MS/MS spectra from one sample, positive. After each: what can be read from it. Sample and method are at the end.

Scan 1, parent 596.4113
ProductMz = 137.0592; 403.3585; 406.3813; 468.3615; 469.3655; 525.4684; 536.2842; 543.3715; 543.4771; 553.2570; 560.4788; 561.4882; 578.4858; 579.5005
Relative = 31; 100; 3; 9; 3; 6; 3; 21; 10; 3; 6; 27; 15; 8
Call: Ion C33H58NO8+, likely [M+NH4]+ of C33H54O8; structure open. Elutes at 2.8 min.
Peak assignments: 543.3715 = C33H51O6+ loss of 2 H2O + NH3; 403.3585 = C27H47O2+ loss of C6H11NO6; 137.0592 = C8H9O2+

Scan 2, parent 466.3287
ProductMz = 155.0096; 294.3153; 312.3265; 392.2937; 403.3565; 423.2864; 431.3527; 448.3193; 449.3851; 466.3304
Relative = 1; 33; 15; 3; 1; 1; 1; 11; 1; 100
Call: Ion C23H49NO6P+, likely [M+H]+ of C23H48NO6P; structure open. Class: Glycerophospholipids. Elutes at 2.9 min.
Peak assignments: 466.3304 = precursor; 448.3193 = C23H47NO5P+ loss of H2O; 423.2864 = C21H44O6P+ loss of C2H5N; 392.2937 = C20H43NO4P+ loss of C3H6O2; 312.3265 = C20H42NO+ loss of C3H7O5P; 294.3153 = C20H40N+ loss of C3H9O6P

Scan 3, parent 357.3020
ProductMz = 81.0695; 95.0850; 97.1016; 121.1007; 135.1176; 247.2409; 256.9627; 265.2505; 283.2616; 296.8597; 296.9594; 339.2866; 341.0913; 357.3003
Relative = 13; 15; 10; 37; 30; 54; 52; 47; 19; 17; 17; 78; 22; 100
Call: Ion C21H41O4+, likely [M+H]+ of C21H40O4; structure open. Class: Glycerolipids. Elutes at 3.0 min.
Peak assignments: 357.3003 = precursor; 339.2866 = C21H39O3+ loss of H2O; 283.2616 = C18H35O2+ loss of C3H6O2; 265.2505 = C18H33O+ loss of C3H8O3; 247.2409 = C18H31+ loss of C3H10O4; 135.1176 = C10H15+; 121.1007 = C9H13+; 97.1016 = C7H13+; 95.0850 = C7H11+; 81.0695 = C6H9+

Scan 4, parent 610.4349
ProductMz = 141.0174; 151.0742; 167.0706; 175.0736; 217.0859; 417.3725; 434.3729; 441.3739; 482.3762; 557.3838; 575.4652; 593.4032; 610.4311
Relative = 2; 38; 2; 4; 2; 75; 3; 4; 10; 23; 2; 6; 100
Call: Ion C34H60NO8+, likely [M+NH4]+ of C34H56O8; structure open. Class: Prenol lipids. Elutes at 3.0 min.
Peak assignments: 610.4311 = precursor; 593.4032 = C34H57O8+ loss of NH3; 557.3838 = C34H53O6+ loss of 2 H2O + NH3; 441.3739 = C30H49O2+ loss of C4H11NO6; 417.3725 = C28H49O2+ loss of C6H11NO6; 175.0736 = C11H11O2+; 151.0742 = C9H11O2+
Structure candidates for C34H56O8 [M+NH4]+, most likely first: Cc1c(OC2OC(C(=O)O)C(O)C(O)C2O)cc2c(c1C)OC(C)(CCCC(C)CCCC(C)CCCC(C)C)CC2 (in silico) (0.19); not listed (0.81)

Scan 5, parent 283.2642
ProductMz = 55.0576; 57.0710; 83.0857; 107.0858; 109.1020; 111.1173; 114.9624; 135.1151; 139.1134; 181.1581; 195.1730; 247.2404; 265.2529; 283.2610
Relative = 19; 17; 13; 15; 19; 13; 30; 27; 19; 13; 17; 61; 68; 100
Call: Ion formula C18H35O2+; adduct and structure open. Elutes at 3.1 min.
Peak assignments: 283.2610 = precursor; 265.2529 = C18H33O+ loss of H2O; 247.2404 = C18H31+ loss of 2 H2O; 195.1730 = C13H23O+ loss of C5H12O; 181.1581 = C12H21O+ loss of C6H14O; 111.1173 = C8H15+ loss of C10H20O2; 109.1020 = C8H13+ loss of C10H22O2; 107.0858 = C8H11+ loss of C10H24O2; 83.0857 = C6H11+; 57.0710 = C4H9+

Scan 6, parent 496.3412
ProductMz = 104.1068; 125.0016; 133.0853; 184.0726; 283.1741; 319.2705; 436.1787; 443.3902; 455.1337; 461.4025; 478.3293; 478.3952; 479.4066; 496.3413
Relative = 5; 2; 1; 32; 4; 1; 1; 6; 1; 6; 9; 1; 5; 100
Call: lysophosphatidylcholine; LPC 16:0; C24H50NO7P; [M+H]+. The spectrum gives chain length, not branching or attachment site. Elutes at 3.1 min.
Peak assignments: 496.3413 = precursor; 478.3293 = C24H49NO6P+ loss of H2O; 184.0726 = C5H15NO4P+; 104.1068 = C5H14NO+

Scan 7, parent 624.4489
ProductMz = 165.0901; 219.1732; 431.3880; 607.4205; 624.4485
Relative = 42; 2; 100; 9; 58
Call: Ion C35H62NO8+, likely [M+NH4]+ of C35H58O8; structure open. Class: Prenol lipids. Elutes at 3.2 min.
Peak assignments: 624.4485 = precursor; 607.4205 = C35H59O8+ loss of NH3; 431.3880 = C29H51O2+ loss of C6H11NO6; 165.0901 = C10H13O2+
Structure candidates for C35H58O8 [M+NH4]+, most likely first: Cc1c(C)c2c(c(C)c1OC1OC(C(=O)O)C(O)C(O)C1O)CCC(C)(CCCC(C)CCCC(C)CCCC(C)C)O2 (in silico) (0.23); not listed (0.77)

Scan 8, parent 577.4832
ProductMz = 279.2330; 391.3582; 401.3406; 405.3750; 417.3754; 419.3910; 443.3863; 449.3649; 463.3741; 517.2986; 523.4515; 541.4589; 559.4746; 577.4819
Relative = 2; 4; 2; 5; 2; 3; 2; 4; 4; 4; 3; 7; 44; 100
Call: Tentative composition C36H65O5+. Elutes at 3.2 min.
Peak assignments: 577.4819 = precursor; 559.4746 = C36H63O4+ loss of H2O; 541.4589 = C36H61O3+ loss of 2 H2O; 523.4515 = C36H59O2+ loss of 3 H2O; 463.3741 = C29H51O4+ loss of C7H14O; 449.3649 = C28H49O4+ loss of C8H16O; 443.3863 = C30H51O2+ loss of C6H14O3; 419.3910 = C28H51O2+ loss of C8H14O3; 417.3754 = C28H49O2+ loss of C8H16O3; 405.3750 = C27H49O2+ loss of C9H16O3; 401.3406 = C27H45O2+ loss of C9H20O3; 391.3582 = C26H47O2+ loss of C10H18O3; 279.2330 = C18H31O2+

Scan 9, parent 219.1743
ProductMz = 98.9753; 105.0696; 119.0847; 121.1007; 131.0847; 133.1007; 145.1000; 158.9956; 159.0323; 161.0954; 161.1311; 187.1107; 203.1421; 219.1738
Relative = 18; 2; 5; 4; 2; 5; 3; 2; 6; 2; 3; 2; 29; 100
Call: Ion formula C15H23O+; adduct and structure open. Elutes at 3.3 min.
Peak assignments: 219.1738 = precursor; 203.1421 = C14H19O+ loss of CH4; 161.1311 = C12H17+ loss of C3H6O; 161.0954 = C11H13O+ loss of C4H10; 145.1000 = C11H13+ loss of C4H10O; 133.1007 = C10H13+ loss of C5H10O; 131.0847 = C10H11+ loss of C5H12O; 121.1007 = C9H13+ loss of C6H10O; 119.0847 = C9H11+ loss of C6H12O; 105.0696 = C8H9+ loss of C7H14O
Structure candidates for C15H24O2 [M+H-H2O]+, most likely first: 3,5-Di-tert-butyl-4-hydroxybenzyl alcohol, CC(C)(C)c1cc(CO)cc(C(C)(C)C)c1O (0.30); not listed (0.70)

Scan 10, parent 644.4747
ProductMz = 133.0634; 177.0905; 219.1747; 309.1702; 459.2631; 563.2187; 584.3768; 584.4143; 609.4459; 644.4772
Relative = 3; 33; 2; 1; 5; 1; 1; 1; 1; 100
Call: Ion formula C35H66NO9+; adduct and structure open. Elutes at 3.3 min.
Peak assignments: 644.4772 = precursor; 219.1747 = C15H23O+; 177.0905 = C11H13O2+; 133.0634 = C9H9O+

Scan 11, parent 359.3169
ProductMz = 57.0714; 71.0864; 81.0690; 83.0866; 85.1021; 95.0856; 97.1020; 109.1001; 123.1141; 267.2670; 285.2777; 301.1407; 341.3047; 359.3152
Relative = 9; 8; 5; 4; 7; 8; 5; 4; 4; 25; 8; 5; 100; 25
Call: Tentative: MG 18:0 (C21H42O4, [M+H]+). Compound class: monoacylglycerol. Elutes at 3.7 min.
Peak assignments: 359.3152 = precursor; 341.3047 = C21H41O3+ loss of H2O; 285.2777 = C18H37O2+ loss of C3H6O2; 267.2670 = C18H35O+ loss of C3H8O3; 109.1001 = C8H13+; 97.1020 = C7H13+; 95.0856 = C7H11+; 85.1021 = C6H13+; 83.0866 = C6H11+; 81.0690 = C6H9+; 71.0864 = C5H11+

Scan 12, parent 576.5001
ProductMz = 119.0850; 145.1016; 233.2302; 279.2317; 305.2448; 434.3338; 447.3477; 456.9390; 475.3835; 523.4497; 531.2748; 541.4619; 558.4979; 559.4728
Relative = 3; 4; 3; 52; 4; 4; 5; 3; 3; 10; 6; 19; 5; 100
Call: Ion C36H66NO4+, likely [M+NH4]+ of C36H62O4; structure open. Elutes at 3.7 min.
Peak assignments: 559.4728 = C36H63O4+ loss of NH3; 541.4619 = C36H61O3+ loss of H2O + NH3; 523.4497 = C36H59O2+ loss of 2 H2O + NH3; 447.3477 = C28H47O4+ loss of C8H19N; 279.2317 = C18H31O2+

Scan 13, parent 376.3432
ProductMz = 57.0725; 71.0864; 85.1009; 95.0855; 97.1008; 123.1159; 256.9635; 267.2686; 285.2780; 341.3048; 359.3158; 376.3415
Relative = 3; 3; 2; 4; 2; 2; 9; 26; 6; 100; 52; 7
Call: Ion C21H46NO4+, likely [M+NH4]+ of C21H42O4; structure open. Elutes at 3.7 min.
Peak assignments: 376.3415 = precursor; 359.3158 = C21H43O4+ loss of NH3; 341.3048 = C21H41O3+ loss of H2O + NH3; 285.2780 = C18H37O2+ loss of C3H9NO2; 267.2686 = C18H35O+ loss of C3H11NO3

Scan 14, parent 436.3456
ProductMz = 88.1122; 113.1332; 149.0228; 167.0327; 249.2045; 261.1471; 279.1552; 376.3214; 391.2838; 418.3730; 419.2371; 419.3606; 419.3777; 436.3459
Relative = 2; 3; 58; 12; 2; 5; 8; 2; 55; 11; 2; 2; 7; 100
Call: Ion C26H46NO4+, likely [M+NH4]+ of C26H42O4; structure open. Elutes at 3.9 min.
Peak assignments: 436.3459 = precursor; 391.2838 = C24H39O4+ loss of C2H7N; 167.0327 = C8H7O4+; 149.0228 = C8H5O3+; 113.1332 = C8H17+

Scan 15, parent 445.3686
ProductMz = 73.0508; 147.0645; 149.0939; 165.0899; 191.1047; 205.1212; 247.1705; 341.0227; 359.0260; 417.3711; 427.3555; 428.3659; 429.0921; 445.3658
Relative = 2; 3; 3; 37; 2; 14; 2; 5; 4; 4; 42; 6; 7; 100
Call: Ion formula C29H49O3+; adduct and structure open. Class: Prenol lipids. Elutes at 3.9 min.
Peak assignments: 445.3658 = precursor; 427.3555 = C29H47O2+ loss of H2O; 417.3711 = C28H49O2+ loss of CO; 247.1705 = C16H23O2+ loss of C13H26O; 205.1212 = C13H17O2+; 165.0899 = C10H13O2+
Structure candidates for C29H48O3 [M+H]+, most likely first: Cc1c(C)c2c(c(C)c1O)CCC(C)(CCCC(C)CCCC(C)CCCC(C)C=O)O2 (in silico) (0.09); CC(C)=CCCC(C)CCCC(C)CCCC(C)(O)CCC1=C(C)C(=O)C(C)=C(C)C1=O (0.03); not listed (0.88)

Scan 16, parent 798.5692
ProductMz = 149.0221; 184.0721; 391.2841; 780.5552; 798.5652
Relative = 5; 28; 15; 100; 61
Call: Ion C44H81NO9P+, likely [M+H]+ of C44H80NO9P; structure open. Class: Glycerophospholipids. Elutes at 4.0 min.
Peak assignments: 798.5652 = precursor; 780.5552 = C44H79NO8P+ loss of H2O; 391.2841 = C24H39O4+; 184.0721 = C5H15NO4P+; 149.0221 = C8H5O3+

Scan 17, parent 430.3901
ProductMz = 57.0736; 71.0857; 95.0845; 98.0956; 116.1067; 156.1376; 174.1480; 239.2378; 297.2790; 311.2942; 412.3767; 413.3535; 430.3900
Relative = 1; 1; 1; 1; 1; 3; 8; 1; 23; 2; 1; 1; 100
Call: Ion C25H52NO4+, likely [M+H]+ of C25H51NO4; structure open. Class: Fatty Acyls. Elutes at 4.0 min.
Peak assignments: 430.3900 = precursor; 412.3767 = C25H50NO3+ loss of H2O; 311.2942 = C20H39O2+ loss of C5H13NO2; 297.2790 = C19H37O2+ loss of C6H15NO2; 174.1480 = C9H20NO2+; 156.1376 = C9H18NO+
Structure candidates for C25H51NO4 [M+H]+, most likely first: CCCCCCCCCCCCCCCC(=O)OC(C)CN(CC(C)O)CC(C)O (in silico) (0.17); not listed (0.83)

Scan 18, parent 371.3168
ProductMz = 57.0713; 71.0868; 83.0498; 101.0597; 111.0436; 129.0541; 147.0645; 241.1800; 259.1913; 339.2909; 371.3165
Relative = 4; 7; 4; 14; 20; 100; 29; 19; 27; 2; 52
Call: Ion formula C22H43O4+; adduct and structure open. Class: Fatty Acyls. Elutes at 4.2 min.
Peak assignments: 371.3165 = precursor; 259.1913 = C14H27O4+ loss of C8H16; 241.1800 = C14H25O3+ loss of C8H18O; 147.0645 = C6H11O4+; 129.0541 = C6H9O3+; 111.0436 = C6H7O2+; 101.0597 = C5H9O2+; 71.0868 = C5H11+

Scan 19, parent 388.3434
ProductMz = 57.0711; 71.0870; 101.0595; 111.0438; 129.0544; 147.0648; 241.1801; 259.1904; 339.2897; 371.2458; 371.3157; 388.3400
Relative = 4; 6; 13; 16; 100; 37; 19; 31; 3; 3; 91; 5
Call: Ion formula C22H46NO4+; adduct and structure open. Class: Fatty Acyls. Elutes at 4.2 min.
Peak assignments: 388.3400 = precursor; 371.3157 = C22H43O4+ loss of NH3; 259.1904 = C14H27O4+ loss of C8H19N; 147.0648 = C6H11O4+; 129.0544 = C6H9O3+; 111.0438 = C6H7O2+; 101.0595 = C5H9O2+; 57.0711 = C4H9+

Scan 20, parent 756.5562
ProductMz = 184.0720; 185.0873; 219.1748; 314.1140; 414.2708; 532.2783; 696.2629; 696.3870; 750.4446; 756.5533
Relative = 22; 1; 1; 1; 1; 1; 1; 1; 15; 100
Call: Fragments are those of a phosphatidylcholine. Mass fits PC 34:3, C42H78NO8P, as [M+H]+. Elutes at 4.2 min.
Peak assignments: 756.5533 = precursor; 184.0720 = C5H15NO4P+

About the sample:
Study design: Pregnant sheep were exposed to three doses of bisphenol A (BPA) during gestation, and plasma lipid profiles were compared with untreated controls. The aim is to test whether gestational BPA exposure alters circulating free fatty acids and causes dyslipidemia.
Run type: pooled QC
Dataset: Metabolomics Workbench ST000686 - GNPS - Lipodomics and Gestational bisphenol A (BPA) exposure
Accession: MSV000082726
